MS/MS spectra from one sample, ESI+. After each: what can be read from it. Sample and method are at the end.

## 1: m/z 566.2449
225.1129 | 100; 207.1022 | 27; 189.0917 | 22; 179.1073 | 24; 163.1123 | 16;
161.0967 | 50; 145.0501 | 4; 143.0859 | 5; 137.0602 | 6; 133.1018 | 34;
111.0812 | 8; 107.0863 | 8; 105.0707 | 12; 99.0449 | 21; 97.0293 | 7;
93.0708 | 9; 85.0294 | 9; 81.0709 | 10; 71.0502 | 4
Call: Ion C24H40NO14+, likely [M+NH4]+ of C24H36O14; structure open. Estimated probability 0.98.
Peak assignments: 71.0502 C4H7O+ | 81.0709 C6H9+ | 85.0294 C4H5O2+ | 93.0708 C7H9+ | 97.0293 C5H5O2+ | 99.0449 C5H7O2+ | 105.0707 C8H9+ | 107.0863 C8H11+ | 111.0812 C7H11O+ | 133.1018 C10H13+ | 137.0602 C8H9O2+ | 143.0859 C11H11+ | 145.0501 C6H9O4+ | 161.0967 C11H13O+ | 163.1123 C11H15O+ | 179.1073 C11H15O2+ | 189.0917 C12H13O2+ | 207.1022 C12H15O3+ | 225.1129 C12H17O4+

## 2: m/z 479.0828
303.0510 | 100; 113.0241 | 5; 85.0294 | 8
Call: Quercetin-3-O-glucuronide, C21H18O13, [M+H]+, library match (level 2). SMILES O=C(O)C1OC(Oc2c(-c3ccc(O)c(O)c3)oc3cc(O)cc(O)c3c2=O)C(O)C(O)C1O Regioisomers cannot be ruled out by MS2. Class: Phenylpropanoids and polyketides > Flavonoids.
Peak assignments: 85.0294 C4H5O2+ | 113.0241 C5H5O3+ | 303.0510 C15H11O7+

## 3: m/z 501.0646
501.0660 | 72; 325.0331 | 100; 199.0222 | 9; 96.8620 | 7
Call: Composition C21H18NaO13+; not identified further. Estimated probability 0.96.
Structure candidates for C21H18O13 [M+Na]+, most likely first: O=C(O)C1OC(Oc2cc(O)cc3oc(-c4ccc(O)c(O)c4)c(O)c(=O)c23)C(O)C(O)C1O: 0.24 | O=C(O)C1OC(Oc2c(O)cc(O)c3c(=O)c(O)c(-c4ccc(O)cc4)oc23)C(O)C(O)C1O: 0.09 | not listed: 0.67
Peak assignments: 199.0222 C6H8NaO6+ | 325.0331 C15H10NaO7+ | 501.0660 C21H18NaO13+ (precursor)

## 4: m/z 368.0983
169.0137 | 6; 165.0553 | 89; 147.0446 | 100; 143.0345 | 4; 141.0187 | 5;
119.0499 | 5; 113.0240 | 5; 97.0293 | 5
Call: Composition C16H18NO9+; not identified further. Estimated probability 0.98.
Peak assignments: 97.0293 C5H5O2+ | 113.0240 C5H5O3+ | 119.0499 C8H7O+ | 141.0187 C6H5O4+ | 143.0345 C6H7O4+ | 147.0446 C9H7O2+ | 165.0553 C9H9O3+ | 169.0137 C7H5O5+

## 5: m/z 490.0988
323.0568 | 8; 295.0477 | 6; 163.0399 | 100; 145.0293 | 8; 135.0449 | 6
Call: Best ion formula, uncertain: C22H20NO12+. Estimated probability 0.76.
Peak assignments: 135.0449 C8H7O2+ | 145.0293 C9H5O2+ | 163.0399 C9H7O3+ | 295.0477 C13H11O8+ | 323.0568 C18H11O6+

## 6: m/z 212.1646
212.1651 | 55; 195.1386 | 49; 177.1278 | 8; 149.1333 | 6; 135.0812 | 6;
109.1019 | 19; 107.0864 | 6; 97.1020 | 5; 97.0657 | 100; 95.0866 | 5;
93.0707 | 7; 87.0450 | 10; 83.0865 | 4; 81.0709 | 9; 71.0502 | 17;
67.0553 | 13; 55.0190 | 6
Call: Composition C12H22NO2+; not identified further. Estimated probability 0.99.
Peak assignments: 55.0190 C3H3O+ | 67.0553 C5H7+ | 71.0502 C4H7O+ | 81.0709 C6H9+ | 83.0865 C6H11+ | 87.0450 C4H7O2+ | 93.0707 C7H9+ | 95.0866 C7H11+ | 97.0657 C6H9O+ | 97.1020 C7H13+ | 107.0864 C8H11+ | 109.1019 C8H13+ | 135.0812 C9H11O+ (C3H11NO lost) | 149.1333 C11H17+ (CH5NO2 lost) | 177.1278 C12H17O+ (H2O + NH3 lost) | 195.1386 C12H19O2+ (NH3 lost) | 212.1651 C12H22NO2+ (precursor)

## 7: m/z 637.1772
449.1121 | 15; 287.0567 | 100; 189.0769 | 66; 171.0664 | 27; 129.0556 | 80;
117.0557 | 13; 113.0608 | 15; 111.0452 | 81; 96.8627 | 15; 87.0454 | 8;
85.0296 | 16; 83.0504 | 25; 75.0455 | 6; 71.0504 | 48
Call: Ion C29H33O16+, likely [M+H]+ of C29H32O16; structure open. Likely class: Flavonoids. Estimated probability 0.94.
Peak assignments: 71.0504 C4H7O+ | 83.0504 C5H7O+ | 85.0296 C4H5O2+ | 87.0454 C4H7O2+ | 111.0452 C6H7O2+ | 113.0608 C6H9O2+ | 117.0557 C5H9O3+ | 129.0556 C6H9O3+ | 171.0664 C8H11O4+ | 189.0769 C8H13O5+ | 287.0567 C15H11O6+ | 449.1121 C21H21O11+

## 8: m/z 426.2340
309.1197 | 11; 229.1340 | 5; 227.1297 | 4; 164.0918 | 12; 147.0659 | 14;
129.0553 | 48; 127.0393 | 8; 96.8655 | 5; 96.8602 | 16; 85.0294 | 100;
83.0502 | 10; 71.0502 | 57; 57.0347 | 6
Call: Ion C18H36NO10+, likely [M+NH4]+ of C18H32O10; structure open. Likely class: Fatty Acyls. Estimated probability 0.97.
Structure candidates for C18H32O10 [M+NH4]+, most likely first: CCC=CCCOC1OC(COC2OC(C)C(O)C(O)C2O)C(O)C(O)C1O: 0.17 | not listed: 0.83
Peak assignments: 57.0347 C3H5O+ | 71.0502 C4H7O+ | 83.0502 C5H7O+ | 85.0294 C4H5O2+ | 127.0393 C6H7O3+ | 129.0553 C6H9O3+ | 147.0659 C6H11O4+ | 164.0918 C6H14NO4+ | 227.1297 C12H19O4+ | 309.1197 C12H21O9+

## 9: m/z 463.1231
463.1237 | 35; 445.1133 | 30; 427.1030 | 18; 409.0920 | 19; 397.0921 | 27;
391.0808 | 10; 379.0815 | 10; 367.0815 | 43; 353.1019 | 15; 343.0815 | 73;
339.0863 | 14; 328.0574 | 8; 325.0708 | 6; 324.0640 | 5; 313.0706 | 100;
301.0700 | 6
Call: Neutral formula C22H22O11 ([M+H]+); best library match Isoscoparin, SMILES COc1cc(-c2cc(=O)c3c(O)c(C4OC(CO)C(O)C(O)C4O)c(O)cc3o2)ccc1O. The isomer Swertiajaponin (COc1cc2oc(-c3ccc(O)c(O)c3)cc(=O)c2c(O)c1C1OC(CO)C(O)C(O)C1O) fits about as well. Class: Phenylpropanoids and polyketides > Flavonoids.
Peak assignments: 325.0708 C18H13O6+ | 343.0815 C18H15O7+ | 367.0815 C20H15O7+ (C2H8O4 lost) | 379.0815 C21H15O7+ (CH8O4 lost) | 397.0921 C21H17O8+ (CH6O3 lost) | 409.0920 C22H17O8+ (3 H2O lost) | 427.1030 C22H19O9+ (2 H2O lost) | 445.1133 C22H21O10+ (H2O lost) | 463.1237 C22H23O11+ (precursor)

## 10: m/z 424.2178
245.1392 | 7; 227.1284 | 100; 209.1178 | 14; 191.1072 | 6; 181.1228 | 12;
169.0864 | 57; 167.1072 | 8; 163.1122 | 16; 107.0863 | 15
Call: Composition C18H34NO10+; not identified further. Estimated probability 1.00.
Peak assignments: 107.0863 C8H11+ | 163.1122 C11H15O+ | 167.1072 C10H15O2+ | 169.0864 C9H13O3+ | 181.1228 C11H17O2+ | 191.1072 C12H15O2+ | 209.1178 C12H17O3+ | 227.1284 C12H19O4+ | 245.1392 C12H21O5+

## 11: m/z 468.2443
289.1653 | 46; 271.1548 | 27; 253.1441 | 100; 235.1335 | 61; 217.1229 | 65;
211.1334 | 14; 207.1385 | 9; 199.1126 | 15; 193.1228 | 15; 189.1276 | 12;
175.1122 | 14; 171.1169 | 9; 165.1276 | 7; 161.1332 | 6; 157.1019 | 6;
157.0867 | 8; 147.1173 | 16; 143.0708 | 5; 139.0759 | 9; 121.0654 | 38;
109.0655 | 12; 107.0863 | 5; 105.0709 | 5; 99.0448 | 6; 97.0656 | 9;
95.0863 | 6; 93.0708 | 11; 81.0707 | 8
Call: Ion C20H38NO11+, likely [M+NH4]+ of C20H34O11; structure open. Estimated probability 0.99.
Peak assignments: 81.0707 C6H9+ | 93.0708 C7H9+ | 95.0863 C7H11+ | 97.0656 C6H9O+ | 99.0448 C5H7O2+ | 105.0709 C8H9+ | 107.0863 C8H11+ | 109.0655 C7H9O+ | 121.0654 C8H9O+ | 139.0759 C8H11O2+ | 143.0708 C7H11O3+ | 147.1173 C11H15+ | 157.0867 C8H13O3+ | 157.1019 C12H13+ | 161.1332 C12H17+ | 165.1276 C11H17O+ | 171.1169 C13H15+ | 175.1122 C12H15O+ | 189.1276 C13H17O+ | 193.1228 C12H17O2+ | 199.1126 C14H15O+ | 207.1385 C13H19O2+ | 211.1334 C12H19O3+ | 217.1229 C14H17O2+ | 235.1335 C14H19O3+ | 253.1441 C14H21O4+ | 271.1548 C14H23O5+ | 289.1653 C14H25O6+

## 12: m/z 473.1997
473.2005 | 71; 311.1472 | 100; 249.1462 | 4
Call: Ion C20H34NaO11+, likely [M+Na]+ of C20H34O11; structure open. Another ion of the same compound would help confirm this. Estimated probability 0.93.
Peak assignments: 249.1462 C13H22NaO3+ | 311.1472 C14H24NaO6+ | 473.2005 C20H34NaO11+ (precursor)

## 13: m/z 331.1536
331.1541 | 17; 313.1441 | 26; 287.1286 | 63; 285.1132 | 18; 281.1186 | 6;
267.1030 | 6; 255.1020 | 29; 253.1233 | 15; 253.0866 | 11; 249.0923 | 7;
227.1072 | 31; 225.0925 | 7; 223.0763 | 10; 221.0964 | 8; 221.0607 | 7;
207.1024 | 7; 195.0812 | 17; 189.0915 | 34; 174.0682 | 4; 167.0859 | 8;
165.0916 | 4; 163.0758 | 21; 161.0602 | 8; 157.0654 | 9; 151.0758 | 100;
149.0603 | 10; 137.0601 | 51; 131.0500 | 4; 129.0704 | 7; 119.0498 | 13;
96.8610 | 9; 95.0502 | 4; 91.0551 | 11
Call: Composition C19H23O5+; not identified further. Estimated probability 1.00.
Peak assignments: 91.0551 C7H7+ | 95.0502 C6H7O+ | 119.0498 C8H7O+ | 129.0704 C10H9+ | 131.0500 C9H7O+ | 137.0601 C8H9O2+ | 149.0603 C9H9O2+ | 151.0758 C9H11O2+ | 157.0654 C11H9O+ | 161.0602 C10H9O2+ | 163.0758 C10H11O2+ | 165.0916 C10H13O2+ | 167.0859 C13H11+ | 189.0915 C12H13O2+ | 195.0812 C14H11O+ | 207.1024 C12H15O3+ | 221.0964 C16H13O+ | 225.0925 C15H13O2+ | 227.1072 C15H15O2+ | 249.0923 C17H13O2+ (C2H10O3 lost) | 253.0866 C16H13O3+ (C3H10O2 lost) | 253.1233 C17H17O2+ (C2H6O3 lost) | 255.1020 C16H15O3+ (C3H8O2 lost) | 267.1030 C17H15O3+ (C2H8O2 lost) | 281.1186 C18H17O3+ (CH6O2 lost) | 285.1132 C17H17O4+ (C2H6O lost) | 287.1286 C17H19O4+ (C2H4O lost) | 313.1441 C19H21O4+ (H2O lost) | 331.1541 C19H23O5+ (precursor)

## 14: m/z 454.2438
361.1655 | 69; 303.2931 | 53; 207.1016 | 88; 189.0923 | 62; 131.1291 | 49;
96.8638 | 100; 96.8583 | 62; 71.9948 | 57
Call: No confident match or formula.

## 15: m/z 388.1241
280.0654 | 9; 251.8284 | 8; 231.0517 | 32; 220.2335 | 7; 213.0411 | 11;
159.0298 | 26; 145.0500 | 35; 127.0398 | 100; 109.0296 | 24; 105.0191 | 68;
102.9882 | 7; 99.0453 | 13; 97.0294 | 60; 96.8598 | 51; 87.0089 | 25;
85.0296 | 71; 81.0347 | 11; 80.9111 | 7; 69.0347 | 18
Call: Ion C16H22NO10+, likely [M+NH4]+ of C16H18O10; structure open. Estimated probability 0.86.
Structure candidates for C16H18O10 [M+NH4]+, most likely first: O=C(O)CC(=O)OCC1OC(OC(=O)c2ccccc2)C(O)C(O)C1O (in silico): 0.15 | O=Cc1ccccc1OC1OC(COC(=O)CC(=O)O)C(O)C(O)C1O (in silico): 0.03 | not listed: 0.82
Peak assignments: 69.0347 C4H5O+ | 81.0347 C5H5O+ | 85.0296 C4H5O2+ | 87.0089 C3H3O3+ | 97.0294 C5H5O2+ | 99.0453 C5H7O2+ | 105.0191 C3H5O4+ | 109.0296 C6H5O2+ | 127.0398 C6H7O3+ | 145.0500 C6H9O4+ | 159.0298 C6H7O5+ | 213.0411 C9H9O6+ | 231.0517 C9H11O7+

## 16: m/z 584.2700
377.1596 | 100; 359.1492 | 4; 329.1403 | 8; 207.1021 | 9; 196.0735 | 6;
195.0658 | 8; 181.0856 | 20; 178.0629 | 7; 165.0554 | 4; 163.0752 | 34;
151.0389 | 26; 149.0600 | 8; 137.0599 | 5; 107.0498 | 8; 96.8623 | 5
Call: Ion C28H42NO12+, likely [M+NH4]+ of C28H38O12; structure open. Estimated probability 0.93.
Peak assignments: 107.0498 C7H7O+ | 137.0599 C8H9O2+ | 149.0600 C9H9O2+ | 151.0389 C8H7O3+ | 165.0554 C9H9O3+ | 195.0658 C10H11O4+ | 207.1021 C12H15O3+ | 329.1403 C19H21O5+ | 359.1492 C20H23O6+ | 377.1596 C20H25O7+

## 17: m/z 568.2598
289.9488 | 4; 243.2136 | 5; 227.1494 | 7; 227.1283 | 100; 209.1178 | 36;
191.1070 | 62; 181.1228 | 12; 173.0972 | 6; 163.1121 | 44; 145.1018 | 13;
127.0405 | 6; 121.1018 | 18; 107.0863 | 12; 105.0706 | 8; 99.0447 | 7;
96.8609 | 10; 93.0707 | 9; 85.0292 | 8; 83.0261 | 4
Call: Ion C24H42NO14+, likely [M+NH4]+ of C24H38O14; structure open. Estimated probability 0.98.
Peak assignments: 85.0292 C4H5O2+ | 93.0707 C7H9+ | 99.0447 C5H7O2+ | 105.0706 C8H9+ | 107.0863 C8H11+ | 121.1018 C9H13+ | 127.0405 C6H7O3+ | 145.1018 C11H13+ | 163.1121 C11H15O+ | 173.0972 C12H13O+ | 181.1228 C11H17O2+ | 191.1070 C12H15O2+ | 209.1178 C12H17O3+ | 227.1283 C12H19O4+

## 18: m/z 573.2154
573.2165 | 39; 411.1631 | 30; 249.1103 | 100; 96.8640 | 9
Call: Ion C24H38NaO14+, likely [M+Na]+ of C24H38O14; structure open. Another ion of the same compound would help confirm this. Estimated probability 0.92.
Peak assignments: 249.1103 C12H18NaO4+ | 411.1631 C18H28NaO9+ | 573.2165 C24H38NaO14+ (precursor)
